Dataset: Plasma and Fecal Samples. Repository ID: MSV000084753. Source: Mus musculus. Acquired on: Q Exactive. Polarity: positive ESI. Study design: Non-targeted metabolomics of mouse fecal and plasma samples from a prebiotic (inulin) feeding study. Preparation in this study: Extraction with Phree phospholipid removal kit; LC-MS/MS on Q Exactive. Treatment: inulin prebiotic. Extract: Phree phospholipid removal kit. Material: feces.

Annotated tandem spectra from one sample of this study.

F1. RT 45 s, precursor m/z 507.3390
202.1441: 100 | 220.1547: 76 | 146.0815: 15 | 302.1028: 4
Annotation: No confident match or formula.

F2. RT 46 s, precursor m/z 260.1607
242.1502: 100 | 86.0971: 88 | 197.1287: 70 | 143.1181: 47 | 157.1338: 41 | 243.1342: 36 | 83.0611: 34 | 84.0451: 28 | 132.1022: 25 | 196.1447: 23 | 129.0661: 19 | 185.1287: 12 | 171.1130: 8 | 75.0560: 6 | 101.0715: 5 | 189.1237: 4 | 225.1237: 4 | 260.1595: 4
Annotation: Ion C11H22N3O4+, likely [M+H]+ of C11H21N3O4; structure open. Class: Carboxylic acids and derivatives.
Annotated peaks: m/z 260.1595 precursor; m/z 243.1342 C11H19N2O4+ (loss of NH3); m/z 242.1502 C11H20N3O3+ (loss of H2O); m/z 197.1287 C10H17N2O2+ (loss of CH5NO2); m/z 196.1447 C10H18N3O+ (loss of CH2O2 + H2O); m/z 189.1237 C8H17N2O3+ (loss of C3H5NO); m/z 185.1287 C9H17N2O2+ (loss of C2H5NO2); m/z 171.1130 C8H15N2O2+ (loss of C3H7NO2); m/z 157.1338 C8H17N2O+; m/z 143.1181 C7H15N2O+; m/z 132.1022 C6H14NO2+; m/z 129.0661 C5H9N2O2+; m/z 101.0715 C4H9N2O+; m/z 86.0971 C5H12N+; m/z 84.0451 C4H6NO+; m/z 83.0611 C4H7N2+; m/z 75.0560 C2H7N2O+
Ranked candidates for C11H21N3O4 [M+H]+: Gln-Ile, CCC(C)C(NC(=O)C(N)CCC(N)=O)C(=O)O 0.10; Gln-Leu, CC(C)CC(NC(=O)C(N)CCC(N)=O)C(=O)O 0.06; none of these 0.84

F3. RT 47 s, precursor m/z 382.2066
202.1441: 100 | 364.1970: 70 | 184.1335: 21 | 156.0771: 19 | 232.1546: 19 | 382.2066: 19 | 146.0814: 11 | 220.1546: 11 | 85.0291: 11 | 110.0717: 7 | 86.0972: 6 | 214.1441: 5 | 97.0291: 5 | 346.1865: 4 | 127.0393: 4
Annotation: Ion C16H32NO9+, likely [M+H]+ of C16H31NO9; structure open. Class: Organooxygen compounds.
Annotated peaks: m/z 382.2066 precursor; m/z 364.1970 C16H30NO8+ (loss of H2O); m/z 346.1865 C16H28NO7+ (loss of 2 H2O); m/z 232.1546 C11H22NO4+; m/z 220.1546 C10H22NO4+; m/z 214.1441 C11H20NO3+; m/z 202.1441 C10H20NO3+; m/z 184.1335 C10H18NO2+; m/z 146.0814 C6H12NO3+; m/z 97.0291 C5H5O2+; m/z 86.0972 C5H12N+; m/z 85.0291 C4H5O2+
